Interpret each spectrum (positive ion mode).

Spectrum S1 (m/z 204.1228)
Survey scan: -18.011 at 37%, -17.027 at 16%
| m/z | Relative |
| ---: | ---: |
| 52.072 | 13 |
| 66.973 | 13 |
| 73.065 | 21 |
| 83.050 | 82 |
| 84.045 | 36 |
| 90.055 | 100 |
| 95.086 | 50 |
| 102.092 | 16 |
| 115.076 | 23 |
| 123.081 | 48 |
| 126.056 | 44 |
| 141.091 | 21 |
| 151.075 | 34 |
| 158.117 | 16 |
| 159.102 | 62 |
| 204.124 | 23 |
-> Ion formula C9H18NO4+; adduct and structure open. Class: Carboxylic acids and derivatives. Eluted at 176 s. Energy setting: 35.
Fragment ions: 73.065 C4H9O+ | 83.050 C5H7O+ | 84.045 C4H6NO+ | 90.055 C3H8NO2+ | 95.086 C7H11+ | 102.092 C5H12NO+ | 115.076 C6H11O2+ (loss of C3H7NO2) | 123.081 C8H11O+ (loss of CH7NO3) | 126.056 C6H8NO2+ (loss of C3H10O2) | 141.091 C8H13O2+ (loss of CH5NO2) | 151.075 C9H11O2+ (loss of 2 H2O + NH3) | 159.102 C8H15O3+ (loss of CH3NO) | 204.124 precursor

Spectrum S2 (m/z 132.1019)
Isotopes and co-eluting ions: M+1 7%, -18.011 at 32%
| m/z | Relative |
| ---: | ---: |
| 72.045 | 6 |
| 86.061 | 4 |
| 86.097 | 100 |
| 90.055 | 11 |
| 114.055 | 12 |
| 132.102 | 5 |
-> Likely formula C6H13NO2 ([M+H]+, ion C6H14NO2+). Class: Carboxylic acids and derivatives. Eluted at 247 s. Energy setting: 35.
Candidates for C6H13NO2 [M+H]+, with the chance of each: Leucine, CC(C)CC(N)C(=O)O: 27% | Isoleucine, CCC(C)C(N)C(=O)O: 6% | not listed: 67%
Fragment ions: 72.045 C3H6NO+ (loss of C3H8O) | 86.097 C5H12N+ (loss of CH2O2) | 90.055 C3H8NO2+ (loss of C3H6) | 132.102 precursor

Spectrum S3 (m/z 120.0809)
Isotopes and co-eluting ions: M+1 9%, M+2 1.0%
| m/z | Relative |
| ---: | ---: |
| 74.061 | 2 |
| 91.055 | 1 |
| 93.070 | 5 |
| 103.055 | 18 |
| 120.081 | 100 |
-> Ion formula C8H10N+; adduct and structure open. May be an in-source fragment. Eluted at 237 s. Energy setting: 35.
Fragment ions: 91.055 C7H7+ (loss of CH3N) | 93.070 C7H9+ (loss of HCN) | 103.055 C8H7+ (loss of NH3) | 120.081 precursor

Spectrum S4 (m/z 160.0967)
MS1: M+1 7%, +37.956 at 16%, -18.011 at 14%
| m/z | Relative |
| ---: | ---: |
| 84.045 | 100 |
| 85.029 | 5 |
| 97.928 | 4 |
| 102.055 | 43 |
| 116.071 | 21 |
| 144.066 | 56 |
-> Likely formula C7H13NO3 ([M+H]+, ion C7H14NO3+). Eluted at 204 s. Energy setting: 35.
Candidates for C7H13NO3 [M+H]+, with the chance of each: 2-(butanoylamino)propanoic acid, CCCC(=O)NC(C)C(=O)O: 9% | 2-(4-oxopentan-2-ylamino)acetic acid, CC(=O)CC(C)NCC(=O)O: 3% | not listed: 88%
Fragment ions: 84.045 C4H6NO+ (loss of C3H8O2) | 85.029 C4H5O2+ (loss of C3H9NO) | 102.055 C4H8NO2+ (loss of C3H6O) | 116.071 C5H10NO2+ (loss of C2H4O) | 144.066 C6H10NO3+ (loss of CH4)

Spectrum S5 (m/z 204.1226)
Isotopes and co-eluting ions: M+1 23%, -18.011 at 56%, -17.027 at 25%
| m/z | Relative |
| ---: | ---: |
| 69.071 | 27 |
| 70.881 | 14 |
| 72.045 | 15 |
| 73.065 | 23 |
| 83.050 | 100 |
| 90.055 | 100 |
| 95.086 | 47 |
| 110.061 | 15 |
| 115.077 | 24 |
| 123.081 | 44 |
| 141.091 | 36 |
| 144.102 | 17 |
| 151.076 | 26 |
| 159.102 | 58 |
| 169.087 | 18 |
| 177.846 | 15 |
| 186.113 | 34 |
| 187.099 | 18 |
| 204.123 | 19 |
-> Ion formula C9H18NO4+; adduct and structure open. Class: Carboxylic acids and derivatives. Eluted at 154 s. Energy setting: 35.
Fragment ions: 69.071 C5H9+ | 72.045 C3H6NO+ | 73.065 C4H9O+ | 83.050 C5H7O+ | 90.055 C3H8NO2+ | 95.086 C7H11+ | 110.061 C6H8NO+ (loss of C3H10O3) | 115.077 C6H11O2+ (loss of C3H7NO2) | 123.081 C8H11O+ (loss of CH7NO3) | 141.091 C8H13O2+ (loss of CH5NO2) | 144.102 C7H14NO2+ (loss of C2H4O2) | 151.076 C9H11O2+ (loss of 2 H2O + NH3) | 159.102 C8H15O3+ (loss of CH3NO) | 169.087 C9H13O3+ (loss of H2O + NH3) | 186.113 C9H16NO3+ (loss of H2O) | 204.123 precursor

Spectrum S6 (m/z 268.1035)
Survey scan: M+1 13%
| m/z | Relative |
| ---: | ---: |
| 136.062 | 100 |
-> Ion formula C10H14N5O4+; adduct and structure open. Eluted at 227 s. Energy setting: 35.
Candidates for C10H13N5O4 [M+H]+, with the chance of each: Adenosine, Nc1ncnc2c1ncn2C1OC(CO)C(O)C1O: 27% | 2-(hydroxymethyl)-5-(2-imino-1H-purin-9-yl)oxolane-3,4-diol, N=c1nc2c(c[nH]1)ncn2C1OC(CO)C(O)C1O: 6% | 2-(6-aminopurin-9-yl)-5-methoxyoxolane-3,4-diol, COC1OC(n2cnc3c(N)ncnc32)C(O)C1O: 3% | not listed: 64%
Fragment ions: 136.062 C5H6N5+

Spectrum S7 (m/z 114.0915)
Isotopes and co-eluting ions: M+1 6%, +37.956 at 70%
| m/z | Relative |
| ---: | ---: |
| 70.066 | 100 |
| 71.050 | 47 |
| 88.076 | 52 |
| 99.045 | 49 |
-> Ion formula C6H12NO+; adduct and structure open. Eluted at 164 s. Energy setting: 35.
Candidates for C6H11NO [M+H]+, with the chance of each: 2,4,5-trimethyl-2,5-dihydro-1,3-oxazole, CC1=NC(C)OC1C: 11% | N-(2-ethenoxyethyl)ethanimine, C=COCCN=CC: 3% | not listed: 86%
Fragment ions: 70.066 C4H8N+ (loss of C2H4O) | 71.050 C4H7O+ (loss of C2H5N) | 88.076 C4H10NO+ (loss of C2H2)

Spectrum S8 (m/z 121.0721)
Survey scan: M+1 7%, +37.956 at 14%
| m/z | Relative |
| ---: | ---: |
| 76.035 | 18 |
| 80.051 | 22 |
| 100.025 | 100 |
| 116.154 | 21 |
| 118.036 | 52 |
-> Not annotated. Eluted at 269 s. Energy setting: 35.

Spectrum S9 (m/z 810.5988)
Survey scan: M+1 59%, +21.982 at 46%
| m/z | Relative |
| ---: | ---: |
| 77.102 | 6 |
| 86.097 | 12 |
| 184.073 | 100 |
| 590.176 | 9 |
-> [M+H]+ of PC 38:4, C46H84NO8P. Eluted at 221 s. Energy setting: 35.
Fragment ions: 86.097 C5H12N+ | 184.073 C5H15NO4P+

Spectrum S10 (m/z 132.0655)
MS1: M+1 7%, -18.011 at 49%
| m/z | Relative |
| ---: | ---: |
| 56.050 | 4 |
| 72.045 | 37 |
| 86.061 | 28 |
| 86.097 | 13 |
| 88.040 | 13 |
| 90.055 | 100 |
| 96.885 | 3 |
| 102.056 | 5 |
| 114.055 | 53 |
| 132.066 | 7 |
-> Likely formula C5H9NO3 ([M+H]+, ion C5H10NO3+). Class: Carboxylic acids and derivatives. Eluted at 230 s. Energy setting: 35.
Candidates for C5H9NO3 [M+H]+, with the chance of each: N-Acetyl-beta-alanine, CC(=O)NCCC(=O)O: 43% | N-acetylalanine, CC(=O)NC(C)C(=O)O: 14% | not listed: 43%
Fragment ions: 56.050 C3H6N+ (loss of C2H4O3) | 72.045 C3H6NO+ (loss of C2H4O2) | 86.061 C4H8NO+ (loss of CH2O2) | 88.040 C3H6NO2+ (loss of C2H4O) | 90.055 C3H8NO2+ (loss of C2H2O) | 102.056 C4H8NO2+ (loss of CH2O) | 114.055 C5H8NO2+ (loss of H2O) | 132.066 precursor

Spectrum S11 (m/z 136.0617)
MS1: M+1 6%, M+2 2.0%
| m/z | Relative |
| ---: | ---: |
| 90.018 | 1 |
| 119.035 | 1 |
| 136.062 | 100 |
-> Ion formula C5H6N5+; adduct and structure open. Eluted at 208 s. Energy setting: 35.
Fragment ions: 119.035 C5H3N4+ (loss of NH3) | 136.062 precursor

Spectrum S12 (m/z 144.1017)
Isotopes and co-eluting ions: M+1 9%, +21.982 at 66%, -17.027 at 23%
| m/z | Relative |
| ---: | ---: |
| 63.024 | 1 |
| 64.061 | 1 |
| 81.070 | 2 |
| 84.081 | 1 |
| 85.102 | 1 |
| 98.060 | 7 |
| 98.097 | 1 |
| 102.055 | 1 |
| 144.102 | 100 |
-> Ion formula C7H14NO2+; adduct and structure open. Eluted at 295 s. Energy setting: 35.
Fragment ions: 63.024 C5H3+ (loss of C2H11NO2) | 81.070 C6H9+ (loss of CH5NO2) | 84.081 C5H10N+ (loss of C2H4O2) | 98.060 C5H8NO+ (loss of C2H6O) | 98.097 C6H12N+ (loss of CH2O2) | 102.055 C4H8NO2+ (loss of C3H6) | 144.102 precursor

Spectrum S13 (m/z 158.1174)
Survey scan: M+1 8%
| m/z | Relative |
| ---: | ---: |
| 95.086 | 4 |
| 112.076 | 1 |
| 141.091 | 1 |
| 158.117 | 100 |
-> Ion formula C8H16NO2+; adduct and structure open. Eluted at 233 s. Energy setting: 35.
Fragment ions: 95.086 C7H11+ (loss of CH5NO2) | 112.076 C6H10NO+ (loss of C2H6O) | 141.091 C8H13O2+ (loss of NH3) | 158.117 precursor

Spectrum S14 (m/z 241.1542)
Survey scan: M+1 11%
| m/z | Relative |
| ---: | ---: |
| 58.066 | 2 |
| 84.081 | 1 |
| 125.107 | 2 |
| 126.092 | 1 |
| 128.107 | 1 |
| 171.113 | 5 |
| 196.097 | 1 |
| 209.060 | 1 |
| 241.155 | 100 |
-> Tentative composition C12H21N2O3+. Eluted at 289 s. Energy setting: 35.
Fragment ions: 58.066 C3H8N+ | 84.081 C5H10N+ | 125.107 C7H13N2+ | 126.092 C7H12NO+ | 128.107 C7H14NO+ | 171.113 C8H15N2O2+ (loss of C4H6O) | 196.097 C10H14NO3+ (loss of C2H7N) | 241.155 precursor

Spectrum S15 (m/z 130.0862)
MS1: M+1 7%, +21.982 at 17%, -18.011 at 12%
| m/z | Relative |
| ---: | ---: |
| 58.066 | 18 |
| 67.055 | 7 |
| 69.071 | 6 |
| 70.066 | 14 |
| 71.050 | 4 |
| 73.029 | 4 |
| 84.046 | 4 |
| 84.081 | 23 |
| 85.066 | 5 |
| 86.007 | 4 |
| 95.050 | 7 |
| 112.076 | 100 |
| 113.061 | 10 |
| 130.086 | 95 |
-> Ion formula C6H12NO2+; adduct and structure open. Eluted at 151 s. Energy setting: 35.
Fragment ions: 58.066 C3H8N+ (loss of C3H4O2) | 67.055 C5H7+ (loss of CH5NO2) | 69.071 C5H9+ (loss of CH3NO2) | 70.066 C4H8N+ (loss of C2H4O2) | 73.029 C3H5O2+ (loss of C3H7N) | 84.046 C4H6NO+ (loss of C2H6O) | 84.081 C5H10N+ (loss of CH2O2) | 85.066 C5H9O+ (loss of CH3NO) | 95.050 C6H7O+ (loss of H2O + NH3) | 112.076 C6H10NO+ (loss of H2O) | 113.061 C6H9O2+ (loss of NH3) | 130.086 precursor

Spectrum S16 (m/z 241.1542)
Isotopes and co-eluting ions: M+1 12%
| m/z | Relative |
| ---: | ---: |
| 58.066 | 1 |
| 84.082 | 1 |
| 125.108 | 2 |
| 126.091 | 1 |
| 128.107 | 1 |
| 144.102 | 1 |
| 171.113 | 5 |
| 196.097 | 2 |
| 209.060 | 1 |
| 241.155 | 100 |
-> Tentative composition C12H21N2O3+. Eluted at 266 s. Energy setting: 35.
Fragment ions: 58.066 C3H8N+ | 84.082 C5H10N+ | 125.108 C7H13N2+ | 126.091 C7H12NO+ | 128.107 C7H14NO+ | 144.102 C7H14NO2+ (loss of C5H7NO) | 171.113 C8H15N2O2+ (loss of C4H6O) | 196.097 C10H14NO3+ (loss of C2H7N) | 241.155 precursor

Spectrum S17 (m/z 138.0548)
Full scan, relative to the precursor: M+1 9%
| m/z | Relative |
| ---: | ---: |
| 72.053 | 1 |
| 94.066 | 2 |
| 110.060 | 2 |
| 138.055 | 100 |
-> Ion formula C7H8NO2+; adduct and structure open. Eluted at 302 s. Energy setting: 35.
Fragment ions: 94.066 C6H8N+ (loss of CO2) | 110.060 C6H8NO+ (loss of CO) | 138.055 precursor

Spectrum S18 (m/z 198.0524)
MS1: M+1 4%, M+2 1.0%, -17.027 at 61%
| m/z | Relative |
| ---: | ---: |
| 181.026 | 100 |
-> Ion formula C5H13NO5P+; adduct and structure open. Class: Organic phosphoric acids and derivatives. Eluted at 154 s. Energy setting: 35.
Candidates for C5H9O5P [M+NH4]+, with the chance of each: O=P12OCC(CO)(CO1)CO2: 27% | not listed: 73%
Fragment ions: 181.026 C5H10O5P+ (loss of NH3)

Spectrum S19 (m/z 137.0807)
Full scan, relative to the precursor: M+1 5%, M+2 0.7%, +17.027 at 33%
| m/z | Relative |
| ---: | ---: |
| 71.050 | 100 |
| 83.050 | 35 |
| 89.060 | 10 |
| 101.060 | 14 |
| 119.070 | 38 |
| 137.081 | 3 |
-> Ion formula C5H13O4+; adduct and structure open. Class: Organooxygen compounds. Eluted at 256 s. Energy setting: 35.
Fragment ions: 71.050 C4H7O+ (loss of CH6O3) | 83.050 C5H7O+ (loss of 3 H2O) | 89.060 C4H9O2+ (loss of CH4O2) | 101.060 C5H9O2+ (loss of 2 H2O) | 119.070 C5H11O3+ (loss of H2O) | 137.081 precursor

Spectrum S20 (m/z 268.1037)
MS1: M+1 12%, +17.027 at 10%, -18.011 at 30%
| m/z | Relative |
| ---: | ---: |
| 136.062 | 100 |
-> Ion formula C10H14N5O4+; adduct and structure open. Eluted at 182 s. Energy setting: 35.
Candidates for C10H13N5O4 [M+H]+, with the chance of each: Adenosine, Nc1ncnc2c1ncn2C1OC(CO)C(O)C1O: 15% | 2-(hydroxymethyl)-5-(2-imino-1H-purin-9-yl)oxolane-3,4-diol, N=c1nc2c(c[nH]1)ncn2C1OC(CO)C(O)C1O: 4% | not listed: 81%
Fragment ions: 136.062 C5H6N5+

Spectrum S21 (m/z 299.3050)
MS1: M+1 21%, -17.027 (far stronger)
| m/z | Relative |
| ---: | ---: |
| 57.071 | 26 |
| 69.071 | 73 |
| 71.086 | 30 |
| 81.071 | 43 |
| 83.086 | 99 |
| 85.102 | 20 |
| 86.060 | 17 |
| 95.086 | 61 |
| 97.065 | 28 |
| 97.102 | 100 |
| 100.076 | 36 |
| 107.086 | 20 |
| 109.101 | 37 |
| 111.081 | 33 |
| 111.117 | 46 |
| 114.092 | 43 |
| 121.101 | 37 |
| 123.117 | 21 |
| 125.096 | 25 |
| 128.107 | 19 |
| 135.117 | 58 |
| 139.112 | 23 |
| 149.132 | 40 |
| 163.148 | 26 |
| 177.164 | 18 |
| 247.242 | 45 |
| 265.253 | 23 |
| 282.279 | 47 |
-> Tentative composition C18H39N2O+. Eluted at 145 s. Energy setting: 35.
Candidates for C18H38N2O [M+H]+, with the chance of each: 12-aminooctadecanamide, CCCCCCC(N)CCCCCCCCCCC(N)=O: 15% | not listed: 85%
Fragment ions: 57.071 C4H9+ | 69.071 C5H9+ | 71.086 C5H11+ | 81.071 C6H9+ | 83.086 C6H11+ | 85.102 C6H13+ | 86.060 C4H8NO+ | 95.086 C7H11+ | 97.065 C6H9O+ | 97.102 C7H13+ | 100.076 C5H10NO+ | 107.086 C8H11+ | 109.101 C8H13+ | 111.081 C7H11O+ | 111.117 C8H15+ | 114.092 C6H12NO+ | 121.101 C9H13+ | 123.117 C9H15+ | 125.096 C8H13O+ | 128.107 C7H14NO+ | 135.117 C10H15+ | 139.112 C9H15O+ | 149.132 C11H17+ | 163.148 C12H19+ | 282.279 C18H36NO+ (loss of NH3)

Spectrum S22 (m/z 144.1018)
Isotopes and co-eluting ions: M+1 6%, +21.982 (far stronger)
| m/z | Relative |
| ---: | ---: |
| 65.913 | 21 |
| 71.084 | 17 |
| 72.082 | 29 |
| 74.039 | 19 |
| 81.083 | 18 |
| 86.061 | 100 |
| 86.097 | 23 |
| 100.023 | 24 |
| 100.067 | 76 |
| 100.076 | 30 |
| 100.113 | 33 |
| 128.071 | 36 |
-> Ion formula C7H14NO2+; adduct and structure open. Eluted at 250 s. Energy setting: 35.
Fragment ions: 72.082 C4H10N+ (loss of C3H4O2) | 86.061 C4H8NO+ (loss of C3H6O) | 86.097 C5H12N+ (loss of C2H2O2) | 100.076 C5H10NO+ (loss of C2H4O) | 100.113 C6H14N+ (loss of CO2) | 128.071 C6H10NO2+ (loss of CH4)

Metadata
Organism or sample type: Mus musculus
MS platform: Thermo Q Exactive Orbitrap
Preparation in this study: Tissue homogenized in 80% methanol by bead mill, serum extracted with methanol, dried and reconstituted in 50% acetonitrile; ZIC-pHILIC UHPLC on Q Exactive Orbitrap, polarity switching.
Run details: genotype: Akita diabetic dam; health: diabetic pregnancy (hyperglycemic); material: fetal heart; treatment: 13C-glucose infusion of dam for 3 hours; time: embryonic day 12
Study: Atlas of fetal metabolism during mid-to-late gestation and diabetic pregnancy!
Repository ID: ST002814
